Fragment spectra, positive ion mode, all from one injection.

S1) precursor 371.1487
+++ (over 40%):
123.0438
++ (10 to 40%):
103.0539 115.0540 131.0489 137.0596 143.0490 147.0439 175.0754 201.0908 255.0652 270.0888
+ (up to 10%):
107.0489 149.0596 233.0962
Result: Ion formula C21H23O6+; adduct and structure open. It comes off at 603 s.
Fragment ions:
  103.0539 C8H7+
  107.0489 C7H7O+
  115.0540 C9H7+
  123.0438 C7H7O2+
  131.0489 C9H7O+
  137.0596 C8H9O2+
  143.0490 C10H7O+
  147.0439 C9H7O2+
  149.0596 C9H9O2+
  175.0754 C11H11O2+
  201.0908 C13H13O2+
  233.0962 C17H13O+
  255.0652 C15H11O4+
  270.0888 C16H14O4+•

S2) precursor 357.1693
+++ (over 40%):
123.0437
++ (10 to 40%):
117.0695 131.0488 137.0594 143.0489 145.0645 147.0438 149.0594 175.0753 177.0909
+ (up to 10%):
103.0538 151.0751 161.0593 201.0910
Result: Ion formula C21H25O5+; adduct and structure open. It comes off at 605 s.
Fragment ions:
  103.0538 C8H7+
  117.0695 C9H9+
  123.0437 C7H7O2+
  131.0488 C9H7O+
  137.0594 C8H9O2+
  143.0489 C10H7O+
  145.0645 C10H9O+
  147.0438 C9H7O2+
  149.0594 C9H9O2+
  151.0751 C9H11O2+
  161.0593 C10H9O2+
  175.0753 C11H11O2+
  177.0909 C11H13O2+
  201.0910 C13H13O2+

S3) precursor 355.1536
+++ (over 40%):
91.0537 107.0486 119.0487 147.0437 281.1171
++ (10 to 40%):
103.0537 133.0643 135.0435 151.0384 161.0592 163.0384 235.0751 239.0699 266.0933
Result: Tentative composition C21H23O5+. It comes off at 615 s.
Fragment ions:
  91.0537 C7H7+
  103.0537 C8H7+
  107.0486 C7H7O+
  119.0487 C8H7O+
  133.0643 C9H9O+
  135.0435 C8H7O2+
  147.0437 C9H7O2+
  151.0384 C8H7O3+
  161.0592 C10H9O2+
  163.0384 C9H7O3+
  235.0751 C16H11O2+
  239.0699 C15H11O3+
  266.0933 C17H14O3+•
  281.1171 C18H17O3+

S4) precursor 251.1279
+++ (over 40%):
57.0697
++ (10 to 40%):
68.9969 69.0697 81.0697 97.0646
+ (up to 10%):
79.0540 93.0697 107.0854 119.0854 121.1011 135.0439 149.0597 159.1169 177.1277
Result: Ion C14H19O4+, likely [M+H]+ of C14H18O4; structure open. It comes off at 619 s.
Fragment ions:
  57.0697 C4H9+
  68.9969 C3HO2+
  69.0697 C5H9+
  79.0540 C6H7+
  81.0697 C6H9+
  93.0697 C7H9+
  97.0646 C6H9O+
  107.0854 C8H11+
  119.0854 C9H11+
  135.0439 C8H7O2+
  149.0597 C9H9O2+
  159.1169 C12H15+
  177.1277 C12H17O+
Chance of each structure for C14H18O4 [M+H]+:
  3,6-ditert-butylfuro[3,2-b]furan-2,5-dione, CC(C)(C)C1=C2OC(=O)C(C(C)(C)C)=C2OC1=O 0.10
  1,4-ditert-butylfuro[3,4-c]furan-3,6-dione, CC(C)(C)C1=C2C(=O)OC(C(C)(C)C)=C2C(=O)O1 0.07
  C=CC1(C)COC(=O)C12OC(C(C)CC)=CC2=O 0.06
  none of these 0.77

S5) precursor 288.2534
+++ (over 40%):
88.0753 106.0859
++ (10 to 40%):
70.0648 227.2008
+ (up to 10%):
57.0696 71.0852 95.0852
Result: Lauryl diethanolamide, C16H33NO3, [M+H]+, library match (level 2). SMILES CCCCCCCCCCCC(=O)N(CCO)CCO Chain, branch and double-bond positions are not determined. Class: Fatty Acyls. It comes off at 634 s.
Fragment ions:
  57.0696 C4H9+
  70.0648 C4H8N+
  71.0852 C5H11+
  88.0753 C4H10NO+
  95.0852 C7H11+
  106.0859 C4H12NO2+
  227.2008 C14H27O2+

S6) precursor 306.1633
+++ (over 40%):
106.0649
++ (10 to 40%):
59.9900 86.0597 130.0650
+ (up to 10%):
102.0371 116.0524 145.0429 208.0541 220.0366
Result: [M+H]+ of C16H23N3OS: buprofezin, CC(C)N1C(=O)N(c2ccccc2)CSC1=NC(C)(C)C. Likely class: Azolidines. It comes off at 636 s.
Fragment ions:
  59.9900 CH2NS+
  86.0597 C4H8NO+
  102.0371 C4H8NS+
  106.0649 C7H8N+
  130.0650 C9H8N+
  145.0429 C5H9N2OS+
  208.0541 C9H10N3OS+
Chance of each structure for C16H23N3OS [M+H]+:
  buprofezin, CC(C)N1C(=O)N(c2ccccc2)CSC1=NC(C)(C)C 0.97
  none of these 0.03

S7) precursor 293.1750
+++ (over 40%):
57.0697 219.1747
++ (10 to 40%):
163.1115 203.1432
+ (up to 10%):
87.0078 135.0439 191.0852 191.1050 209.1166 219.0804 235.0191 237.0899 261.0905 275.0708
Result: Ion C17H25O4+, likely [M+H]+ of C17H24O4; structure open. It comes off at 671 s.
Fragment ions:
  57.0697 C4H9+
  87.0078 C3H3O3+
  135.0439 C8H7O2+
  163.1115 C11H15O+
  191.0852 C15H11+
  203.1432 C14H19O+
  219.1747 C15H23O+
Chance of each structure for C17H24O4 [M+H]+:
  3-(3,5-ditert-butyl-4-hydroxyphenyl)-2-oxopropanoic acid, CC(C)(C)c1cc(CC(=O)C(=O)O)cc(C(C)(C)C)c1O 0.48
  none of these 0.52

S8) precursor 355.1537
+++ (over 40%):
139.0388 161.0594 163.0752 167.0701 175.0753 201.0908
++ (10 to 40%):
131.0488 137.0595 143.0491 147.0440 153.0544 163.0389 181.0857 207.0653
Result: Ion formula C21H23O5+; adduct and structure open. It comes off at 672 s.
Fragment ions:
  131.0488 C9H7O+
  137.0595 C8H9O2+
  139.0388 C7H7O3+
  143.0491 C10H7O+
  147.0440 C9H7O2+
  153.0544 C8H9O3+
  161.0594 C10H9O2+
  163.0389 C9H7O3+
  163.0752 C10H11O2+
  167.0701 C9H11O3+
  175.0753 C11H11O2+
  181.0857 C10H13O3+
  201.0908 C13H13O2+
  207.0653 C11H11O4+

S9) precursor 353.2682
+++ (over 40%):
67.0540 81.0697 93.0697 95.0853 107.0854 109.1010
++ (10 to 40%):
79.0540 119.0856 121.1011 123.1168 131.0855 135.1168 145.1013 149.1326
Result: [M+H]+ of MG 18:3, C21H36O4. It comes off at 695 s.
Fragment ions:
  67.0540 C5H7+
  79.0540 C6H7+
  81.0697 C6H9+
  93.0697 C7H9+
  95.0853 C7H11+
  107.0854 C8H11+
  109.1010 C8H13+
  119.0856 C9H11+
  121.1011 C9H13+
  123.1168 C9H15+
  131.0855 C10H11+
  135.1168 C10H15+
  145.1013 C11H13+
  149.1326 C11H17+

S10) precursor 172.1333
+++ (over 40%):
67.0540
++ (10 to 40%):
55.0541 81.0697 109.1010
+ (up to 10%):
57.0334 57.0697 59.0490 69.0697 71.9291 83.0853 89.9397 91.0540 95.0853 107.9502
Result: Ion formula C9H18NO2+; adduct and structure open. It comes off at 699 s.
Fragment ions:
  55.0541 C4H7+
  59.0490 C3H7O+
  67.0540 C5H7+
  81.0697 C6H9+
  95.0853 C7H11+
  109.1010 C8H13+

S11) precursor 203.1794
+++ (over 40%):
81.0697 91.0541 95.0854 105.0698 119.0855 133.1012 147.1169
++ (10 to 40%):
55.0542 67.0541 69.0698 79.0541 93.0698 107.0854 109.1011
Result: Ion formula C15H23+; adduct and structure open. It comes off at 699 s.
Fragment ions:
  55.0542 C4H7+
  67.0541 C5H7+
  69.0698 C5H9+
  79.0541 C6H7+
  81.0697 C6H9+
  91.0541 C7H7+
  93.0698 C7H9+
  95.0854 C7H11+
  105.0698 C8H9+
  107.0854 C8H11+
  109.1011 C8H13+
  119.0855 C9H11+
  133.1012 C10H13+
  147.1169 C11H15+

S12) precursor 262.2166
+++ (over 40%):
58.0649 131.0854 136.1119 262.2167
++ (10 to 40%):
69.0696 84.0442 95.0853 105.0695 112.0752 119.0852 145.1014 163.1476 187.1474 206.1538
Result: Ion formula C17H28NO+; adduct and structure open. It comes off at 699 s.
Fragment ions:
  58.0649 C3H8N+
  69.0696 C5H9+
  84.0442 C4H6NO+
  95.0853 C7H11+
  105.0695 C8H9+
  112.0752 C6H10NO+
  119.0852 C9H11+
  131.0854 C10H11+
  136.1119 C9H14N+
  145.1014 C11H13+
  163.1476 C12H19+
  187.1474 C14H19+
  206.1538 C13H20NO+
  262.2167 C17H28NO+ (precursor)

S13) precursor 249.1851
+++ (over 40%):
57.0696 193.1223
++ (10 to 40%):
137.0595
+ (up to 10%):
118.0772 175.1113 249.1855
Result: Ion formula C16H25O2+; adduct and structure open. It comes off at 705 s.
Fragment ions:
  57.0696 C4H9+
  137.0595 C8H9O2+
  193.1223 C12H17O2+
  249.1855 C16H25O2+ (precursor)

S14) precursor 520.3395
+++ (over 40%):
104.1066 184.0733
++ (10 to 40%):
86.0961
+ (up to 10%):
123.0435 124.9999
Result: Lipid: LPC 18:2 (C26H50NO7P, [M+H]+). It comes off at 706 s.
Fragment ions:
  86.0961 C5H12N+
  104.1066 C5H14NO+
  184.0733 C5H15NO4P+

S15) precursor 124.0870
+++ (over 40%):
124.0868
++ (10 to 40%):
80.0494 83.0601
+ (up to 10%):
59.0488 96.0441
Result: Ion formula C6H10N3+; adduct and structure open. It comes off at 716 s.
Fragment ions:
  80.0494 C5H6N+
  83.0601 C4H7N2+
  124.0868 C6H10N3+ (precursor)

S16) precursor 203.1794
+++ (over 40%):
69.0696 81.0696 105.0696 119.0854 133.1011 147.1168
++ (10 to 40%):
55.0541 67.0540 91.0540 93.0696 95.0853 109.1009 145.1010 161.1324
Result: Ion formula C15H23+; adduct and structure open. It comes off at 719 s.
Fragment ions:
  55.0541 C4H7+
  67.0540 C5H7+
  69.0696 C5H9+
  81.0696 C6H9+
  91.0540 C7H7+
  93.0696 C7H9+
  95.0853 C7H11+
  105.0696 C8H9+
  109.1009 C8H13+
  119.0854 C9H11+
  133.1011 C10H13+
  145.1010 C11H13+
  147.1168 C11H15+
  161.1324 C12H17+

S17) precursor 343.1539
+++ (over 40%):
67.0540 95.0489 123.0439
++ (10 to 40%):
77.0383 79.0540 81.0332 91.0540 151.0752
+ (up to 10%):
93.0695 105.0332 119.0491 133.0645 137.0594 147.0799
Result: Ion formula C20H23O5+; adduct and structure open. It comes off at 723 s.
Fragment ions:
  67.0540 C5H7+
  77.0383 C6H5+
  79.0540 C6H7+
  81.0332 C5H5O+
  91.0540 C7H7+
  93.0695 C7H9+
  95.0489 C6H7O+
  119.0491 C8H7O+
  123.0439 C7H7O2+
  137.0594 C8H9O2+
  151.0752 C9H11O2+

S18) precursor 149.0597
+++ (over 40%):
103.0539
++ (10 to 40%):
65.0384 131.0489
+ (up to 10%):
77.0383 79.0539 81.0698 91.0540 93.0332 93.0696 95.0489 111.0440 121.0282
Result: Ion formula C9H9O2+; adduct and structure open. It comes off at 726 s.
Fragment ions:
  65.0384 C5H5+
  93.0696 C7H9+
  95.0489 C6H7O+
  103.0539 C8H7+
  121.0282 C7H5O2+
  131.0489 C9H7O+

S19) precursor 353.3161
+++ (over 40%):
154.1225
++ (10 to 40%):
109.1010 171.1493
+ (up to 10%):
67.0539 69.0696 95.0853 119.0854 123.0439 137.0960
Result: Ion C21H41N2O2+, likely [M+H]+ of C21H40N2O2; structure open. It comes off at 730 s.
Fragment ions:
  109.1010 C8H13+
  137.0960 C9H13O+
  154.1225 C9H16NO+
  171.1493 C9H19N2O+

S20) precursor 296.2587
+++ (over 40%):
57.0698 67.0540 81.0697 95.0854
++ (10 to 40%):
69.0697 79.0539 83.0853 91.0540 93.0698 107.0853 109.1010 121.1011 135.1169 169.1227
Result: Ion formula C18H34NO2+; adduct and structure open. It comes off at 732 s.
Fragment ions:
  57.0698 C4H9+
  67.0540 C5H7+
  69.0697 C5H9+
  79.0539 C6H7+
  81.0697 C6H9+
  83.0853 C6H11+
  91.0540 C7H7+
  93.0698 C7H9+
  95.0854 C7H11+
  107.0853 C8H11+
  109.1010 C8H13+
  121.1011 C9H13+
  135.1169 C10H15+
  169.1227 C10H17O2+

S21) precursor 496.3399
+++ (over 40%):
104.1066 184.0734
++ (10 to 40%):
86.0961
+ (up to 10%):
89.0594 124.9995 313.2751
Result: [M+H]+ of LPC 16:0, C24H50NO7P (rule-based lipid annotation). It comes off at 745 s.
Fragment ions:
  86.0961 C5H12N+
  104.1066 C5H14NO+
  184.0734 C5H15NO4P+

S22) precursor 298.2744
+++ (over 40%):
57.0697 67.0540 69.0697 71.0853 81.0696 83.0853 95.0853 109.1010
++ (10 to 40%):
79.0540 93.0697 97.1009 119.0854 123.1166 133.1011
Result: Ion formula C18H36NO2+; adduct and structure open. It comes off at 755 s.
Fragment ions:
  57.0697 C4H9+
  67.0540 C5H7+
  69.0697 C5H9+
  71.0853 C5H11+
  79.0540 C6H7+
  81.0696 C6H9+
  83.0853 C6H11+
  93.0697 C7H9+
  95.0853 C7H11+
  97.1009 C7H13+
  109.1010 C8H13+
  119.0854 C9H11+
  123.1166 C9H15+
  133.1011 C10H13+

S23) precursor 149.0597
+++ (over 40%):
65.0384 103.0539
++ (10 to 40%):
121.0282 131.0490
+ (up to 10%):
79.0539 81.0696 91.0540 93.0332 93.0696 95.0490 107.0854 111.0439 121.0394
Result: Ion formula C9H9O2+; adduct and structure open. It comes off at 756 s.
Fragment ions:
  65.0384 C5H5+
  91.0540 C7H7+
  93.0332 C6H5O+
  93.0696 C7H9+
  95.0490 C6H7O+
  103.0539 C8H7+
  111.0439 C6H7O2+
  121.0282 C7H5O2+
  131.0490 C9H7O+

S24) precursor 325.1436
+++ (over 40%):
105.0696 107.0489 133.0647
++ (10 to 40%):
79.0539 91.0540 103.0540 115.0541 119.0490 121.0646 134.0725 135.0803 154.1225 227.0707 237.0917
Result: Ion formula C20H21O4+; adduct and structure open. It comes off at 765 s.
Fragment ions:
  79.0539 C6H7+
  91.0540 C7H7+
  103.0540 C8H7+
  105.0696 C8H9+
  107.0489 C7H7O+
  115.0541 C9H7+
  119.0490 C8H7O+
  121.0646 C8H9O+
  133.0647 C9H9O+
  134.0725 C9H10O+•
  135.0803 C9H11O+
  227.0707 C14H11O3+

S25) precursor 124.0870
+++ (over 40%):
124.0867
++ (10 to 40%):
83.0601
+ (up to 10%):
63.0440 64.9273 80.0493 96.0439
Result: Ion formula C6H10N3+; adduct and structure open. It comes off at 770 s.
Fragment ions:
  80.0493 C5H6N+
  83.0601 C4H7N2+
  124.0867 C6H10N3+ (precursor)

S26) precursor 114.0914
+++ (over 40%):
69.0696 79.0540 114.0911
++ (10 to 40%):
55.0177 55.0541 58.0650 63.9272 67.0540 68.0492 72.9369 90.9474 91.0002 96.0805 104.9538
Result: Ion formula C6H12NO+; adduct and structure open. It comes off at 780 s.
Fragment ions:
  55.0177 C3H3O+
  55.0541 C4H7+
  58.0650 C3H8N+
  67.0540 C5H7+
  68.0492 C4H6N+
  69.0696 C5H9+
  79.0540 C6H7+
  96.0805 C6H10N+
  114.0911 C6H12NO+ (precursor)

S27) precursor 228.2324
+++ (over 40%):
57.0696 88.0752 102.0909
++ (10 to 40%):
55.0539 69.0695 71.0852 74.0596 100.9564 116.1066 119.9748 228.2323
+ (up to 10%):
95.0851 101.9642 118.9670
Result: Tetradecanamide, CCCCCCCCCCCCCC(N)=O or a close isomer (C14H29NO, [M+H]+). Likely class: Fatty Acyls. It comes off at 785 s.
Fragment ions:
  55.0539 C4H7+
  57.0696 C4H9+
  69.0695 C5H9+
  71.0852 C5H11+
  74.0596 C3H8NO+
  88.0752 C4H10NO+
  95.0851 C7H11+
  102.0909 C5H12NO+
  116.1066 C6H14NO+
  228.2323 C14H30NO+ (precursor)
Chance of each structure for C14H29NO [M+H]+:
  Tetradecanamide, CCCCCCCCCCCCCC(N)=O 0.91
  none of these 0.09

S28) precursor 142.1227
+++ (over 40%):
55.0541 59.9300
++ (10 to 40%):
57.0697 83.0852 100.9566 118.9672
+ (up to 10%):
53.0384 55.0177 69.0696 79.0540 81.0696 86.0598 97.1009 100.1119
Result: Ion formula C8H16NO+; adduct and structure open. It comes off at 794 s.
Fragment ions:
  55.0177 C3H3O+
  55.0541 C4H7+
  57.0697 C4H9+
  83.0852 C6H11+
  86.0598 C4H8NO+
  97.1009 C7H13+
  100.1119 C6H14N+

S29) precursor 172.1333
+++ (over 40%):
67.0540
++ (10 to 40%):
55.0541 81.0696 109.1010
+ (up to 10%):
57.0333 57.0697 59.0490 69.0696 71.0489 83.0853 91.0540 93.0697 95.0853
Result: Ion formula C9H18NO2+; adduct and structure open. It comes off at 795 s.
Fragment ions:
  55.0541 C4H7+
  67.0540 C5H7+
  81.0696 C6H9+
  95.0853 C7H11+
  109.1010 C8H13+

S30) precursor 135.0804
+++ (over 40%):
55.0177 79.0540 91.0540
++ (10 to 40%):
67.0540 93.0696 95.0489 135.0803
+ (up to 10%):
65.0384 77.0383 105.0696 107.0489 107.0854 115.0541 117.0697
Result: Ion formula C9H11O+; adduct and structure open. It comes off at 795 s.
Fragment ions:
  55.0177 C3H3O+
  65.0384 C5H5+
  67.0540 C5H7+
  77.0383 C6H5+
  79.0540 C6H7+
  91.0540 C7H7+
  93.0696 C7H9+
  95.0489 C6H7O+
  105.0696 C8H9+
  107.0489 C7H7O+
  107.0854 C8H11+
  117.0697 C9H9+
  135.0803 C9H11O+ (precursor)

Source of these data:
Species: Piper
Instrument: Orbitrap ID-X
Preparation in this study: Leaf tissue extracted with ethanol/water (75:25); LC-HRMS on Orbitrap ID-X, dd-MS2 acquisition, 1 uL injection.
Sample: extract: ethanol/water 75:25; material: leaf; method: LC-HRMS Orbitrap ID-X, dd-MS2, 1 uL injection
Project: Piper Plants LC-HRMS Screening
MassIVE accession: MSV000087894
